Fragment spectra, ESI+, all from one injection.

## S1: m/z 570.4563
strong (>30%): 553.4316 [C29H61O9+ (NH3 lost)] 570.4598
medium (5-30%): 85.1012 [C6H13+] 89.0596 [C4H9O2+] 133.0858 [C6H13O3+] 177.1102 371.2291 [C16H35O9+] 554.4373
weak (<5%): 99.1168 [C7H15+] 221.1362
Annotation: Likely formula C29H60O9 ([M+NH4]+, ion C29H64NO9+). Likely class: Organooxygen compounds. (p = 0.96). It comes off at 6.5 min.
Possible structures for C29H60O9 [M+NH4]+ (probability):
  CCCCCCCCCCCCCOCCOCCOCCOCCOCCOCCOCCOCCO (0.33)
  CC(C)CCCCCCCCCCOCCOCCOCCOCCOCCOCCOCCOCCO (0.07)
  something else (0.60)

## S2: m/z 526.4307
strong (>30%): 509.4046 [C27H57O8+ (NH3 lost)] 526.4318 [precursor]
medium (5-30%): 85.1015 [C6H13+] 89.0595 133.0855 177.1113 315.2915 327.2023 [C14H31O8+] 510.4100 511.4156
Annotation: Likely formula C27H56O8 ([M+NH4]+, ion C27H60NO8+). Likely class: Organooxygen compounds. (p = 0.90). It comes off at 6.6 min.
Possible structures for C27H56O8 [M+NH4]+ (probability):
  CCCCCCCCCCCCCOCCOCCOCCOCCOCCOCCOCCO (0.23)
  CC(C)CCCCCCCCCCOCCOCCOCCOCCOCCOCCOCCO (0.16)
  something else (0.61)

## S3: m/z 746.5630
strong (>30%): 746.5624 [precursor]
medium (5-30%): 89.0600 [C4H9O2+] 133.0857 [C6H13O3+] 177.1118 [C8H17O4+] 729.5350 [C37H77O13+ (NH3 lost)] 730.5370
weak (<5%): 85.0996 117.0918 [C6H13O2+] 183.2116 221.1401 [C13H19NO2+•]
Annotation: Likely formula C37H76O13 ([M+NH4]+, ion C37H80NO13+). Likely class: Organooxygen compounds. (p = 0.95). It comes off at 6.6 min.
Possible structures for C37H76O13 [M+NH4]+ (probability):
  CCCCCCCCCCCCCOCCOCCOCCOCCOCCOCCOCCOCCOCCOCCOCCOCCO (0.34)
  CC(C)CCCCCCCCCCOCCOCCOCCOCCOCCOCCOCCOCCOCCOCCOCCOCCO (0.06)
  something else (0.60)

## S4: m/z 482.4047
strong (>30%): 465.3786 [C25H53O7+ (NH3 lost)] 482.4062 [precursor]
medium (5-30%): 89.0594 133.0855 177.1116 283.1743 [C12H27O7+] 466.3818
weak (<5%): 85.1017 [C6H13+] 271.2636 467.3794
Annotation: Likely formula C25H52O7 ([M+NH4]+, ion C25H56NO7+). Likely class: Organooxygen compounds. (p = 0.90). It comes off at 6.7 min.
Possible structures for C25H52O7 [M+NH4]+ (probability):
  CCCCCCCCCCCCCOCCOCCOCCOCCOCCOCCO (0.33)
  CC(C)CCCCCCCCCCOCCOCCOCCOCCOCCOCCO (0.15)
  something else (0.52)

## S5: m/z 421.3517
strong (>30%): 89.0594 133.0852 180.9887 239.1497 [C10H23O6+] 421.3528 [precursor]
medium (5-30%): 85.1009 [C6H13+] 152.9938 177.1111 183.2106 [C13H27+] 237.0517
Annotation: Likely formula C23H48O6 ([M+H]+, ion C23H49O6+). Likely class: Organooxygen compounds. (p = 0.92). It comes off at 6.7 min.
Possible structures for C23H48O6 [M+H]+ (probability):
  2-[2-[2-[2-(2-tridecoxyethoxy)ethoxy]ethoxy]ethoxy]ethanol, CCCCCCCCCCCCCOCCOCCOCCOCCOCCO (0.26)
  something else (0.74)

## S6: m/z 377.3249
strong (>30%): 89.0600 133.0853 195.1229 [C8H19O5+] 377.3273 [precursor]
medium (5-30%): 85.1015 [C6H13+] 107.0694 [C4H11O3+] 113.1292 177.1102 183.2107 [C13H27+]
weak (<5%): 99.1160 [C7H15+]
Annotation: Likely formula C21H44O5 ([M+H]+, ion C21H45O5+). Likely class: Organooxygen compounds. (p = 0.98). It comes off at 6.7 min.
Possible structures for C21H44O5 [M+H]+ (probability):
  2-[2-[2-(2-tridecoxyethoxy)ethoxy]ethoxy]ethanol, CCCCCCCCCCCCCOCCOCCOCCOCCO (0.43)
  2-[2-[2-[2-(11-methyldodecoxy)ethoxy]ethoxy]ethoxy]ethanol, CC(C)CCCCCCCCCCOCCOCCOCCOCCO (0.05)
  something else (0.52)

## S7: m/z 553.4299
strong (>30%): 89.0594 [C4H9O2+] 133.0853 [C6H13O3+] 177.1122 [C8H17O4+] 371.2263 [C16H35O9+] 553.4316 [precursor]
medium (5-30%): 85.1016 [C6H13+] 183.2103 [C13H27+] 221.1377 [C10H21O5+] 271.2631 [C17H35O2+] 315.2878 [C19H39O3+]
Annotation: Likely formula C29H60O9 ([M+H]+, ion C29H61O9+). Likely class: Organooxygen compounds. (p = 0.98). It comes off at 6.8 min.
Possible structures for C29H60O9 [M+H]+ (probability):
  CCCCCCCCCCCCCOCCOCCOCCOCCOCCOCCOCCOCCO (0.36)
  CC(C)CCCCCCCCCCOCCOCCOCCOCCOCCOCCOCCOCCO (0.05)
  something else (0.59)

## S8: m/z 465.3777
strong (>30%): 89.0596 133.0856 177.1112 283.1749 [C12H27O7+] 465.3783 [precursor]
medium (5-30%): 85.1004 [C6H13+] 99.1175 [C7H15+] 183.2119 239.1481 [C10H23O6+] 271.2659
Annotation: Likely formula C25H52O7 ([M+H]+, ion C25H53O7+). (p = 0.99). It comes off at 6.8 min.
Possible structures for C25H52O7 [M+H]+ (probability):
  CCCCCCCCCCCCCOCCOCCOCCOCCOCCOCCO (0.34)
  CC(C)CCCCCCCCCCOCCOCCOCCOCCOCCOCCO (0.13)
  something else (0.53)

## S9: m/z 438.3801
strong (>30%): 89.0592 239.1492 [C10H23O6+] 421.3520 [C23H49O6+ (NH3 lost)] 422.3543
medium (5-30%): 133.0848 177.1130 438.3789 [precursor]
weak (<5%): 85.0999 271.2628 421.2851
Annotation: Likely formula C23H48O6 ([M+NH4]+, ion C23H52NO6+). Likely class: Organooxygen compounds. (p = 0.97). It comes off at 6.8 min.
Possible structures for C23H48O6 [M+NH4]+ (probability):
  2-[2-[2-[2-(2-tridecoxyethoxy)ethoxy]ethoxy]ethoxy]ethanol, CCCCCCCCCCCCCOCCOCCOCCOCCOCCO (0.37)
  CCCCCCCCCCC(C)COCCOCCOCCOCCOCCO (in silico) (0.03)
  something else (0.60)

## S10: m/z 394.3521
strong (>30%): 195.1232 [C8H19O5+] 377.3262 [C21H45O5+ (NH3 lost)]
medium (5-30%): 89.0599 133.0849 151.0971 [C6H15O4+] 378.3274
weak (<5%): 85.1015 [C6H13+] 177.1121 333.3004 [C19H41O4+ (C2H7NO lost)] 379.3308
Annotation: Likely formula C21H44O5 ([M+NH4]+, ion C21H48NO5+). Likely class: Organooxygen compounds. (p = 0.92). It comes off at 6.8 min.
Possible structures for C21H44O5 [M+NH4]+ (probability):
  2-[2-[2-(2-tridecoxyethoxy)ethoxy]ethoxy]ethanol, CCCCCCCCCCCCCOCCOCCOCCOCCO (0.26)
  2-[2-[2-[2-(11-methyldodecoxy)ethoxy]ethoxy]ethoxy]ethanol, CC(C)CCCCCCCCCCOCCOCCOCCOCCO (0.03)
  something else (0.71)

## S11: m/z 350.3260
strong (>30%): 151.0960 [C6H15O4+] 333.2984 [C19H41O4+ (NH3 lost)]
medium (5-30%): 89.0590 133.0860 334.2980 348.2638
weak (<5%): 85.1014 [C6H13+] 99.1123 183.2102 [C13H27+] 271.2693
Annotation: Likely formula C19H40O4 ([M+NH4]+, ion C19H44NO4+). Likely class: Organooxygen compounds. (p = 0.96). It comes off at 6.8 min.
Possible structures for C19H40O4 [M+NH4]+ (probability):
  2-[2-(2-tridecoxyethoxy)ethoxy]ethanol, CCCCCCCCCCCCCOCCOCCOCCO (0.50)
  something else (0.50)

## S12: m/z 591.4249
strong (>30%): 411.3622 [C29H47O+] 412.3665
medium (5-30%): 429.3727 [C29H49O2+] 589.4298 591.4260 [precursor]
weak (<5%): 135.1163 157.1024 393.3502 413.3679 430.3787
Annotation: Likely formula C35H58O7 ([M+H]+, ion C35H59O7+). (p = 0.95). It comes off at 7.2 min.
Possible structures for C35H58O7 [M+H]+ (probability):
  CCC(CCC(C)C1CCC2C3C(=O)C=C4CC(OC5OC(CO)C(O)C(O)C5O)CCC4(C)C3CCC12C)C(C)C (0.47)
  something else (0.53)

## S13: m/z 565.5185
strong (>30%): 265.2523 [C18H33O+] 283.2633 [C18H35O2+]
medium (5-30%): 207.1348 247.2423 [C18H31+] 266.1519 266.2552 267.1564 284.2652 547.5080 [C36H67O3+ (H2O lost)] 563.3907
Annotation: Composition C36H69O4+; not identified further. Likely class: Fatty Acyls. (p = 1.00). It comes off at 7.7 min.

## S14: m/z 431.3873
strong (>30%): 395.3684 [C29H47+ (2 H2O lost)] 413.3760 [C29H49O+ (H2O lost)]
medium (5-30%): 107.0800 173.1355 219.1715 287.2681 411.3437 413.3230 414.3828 [C29H50O+•] 431.3904 [precursor]
Annotation: Composition C29H51O2+; not identified further. (p = 0.97). It comes off at 7.8 min.

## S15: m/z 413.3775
strong (>30%): 395.3661 [C29H47+ (H2O lost)] 413.3759 [precursor]
medium (5-30%): 151.1155 159.0790 159.1157 [C12H15+] 177.1227 396.3739 [C29H48+•] 411.3048 411.3550 411.4832
Annotation: Composition C29H49O+; not identified further. (p = 0.98). It comes off at 7.9 min.
Possible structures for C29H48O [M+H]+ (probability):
  4alpha-Methylfecosterol, C=C(CCC(C)C1CCC2C3=C(CCC21C)C1(C)CCC(O)C(C)C1CC3)C(C)C (0.07)
  CCC(C)=C(C)CCC(C)C1CCC2C3=C(CCC21C)C1(C)CCC(O)CC1CC3 (0.05)
  C=C(CCC(C)C1CCC2C3=C(CCC21C)C1(C)CCCC(C)C1CC3O)C(C)C (0.05)
  something else (0.83)

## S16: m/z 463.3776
strong (>30%): 427.3579 [C29H47O2+ (2 H2O lost)] 428.3594
medium (5-30%): 125.0603 [C7H9O2+] 147.1163 [C11H15+] 381.3491 [C28H45+ (CH6O4 lost)] 399.3572 409.3554 445.3684 [C29H49O3+ (H2O lost)] 461.3475 463.3766 [precursor]
Annotation: Composition C29H51O4+; not identified further. (p = 0.97). It comes off at 8.0 min.

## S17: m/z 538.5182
strong (>30%): 264.2679 [C18H34N+] 282.2787 [C18H36NO+] 520.5121
medium (5-30%): 199.1588 256.2611 265.2752 283.2769 284.2870 299.3039 521.5078
Annotation: Level 3: Cer 18:1;O2/16:0 | C34H67NO3 | [M+H]+. It comes off at 9.9 min.

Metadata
Source: Homo sapiens
Mass spectrometer: maXis
This injection: material: feces
Project: Danone fermentation study
MassIVE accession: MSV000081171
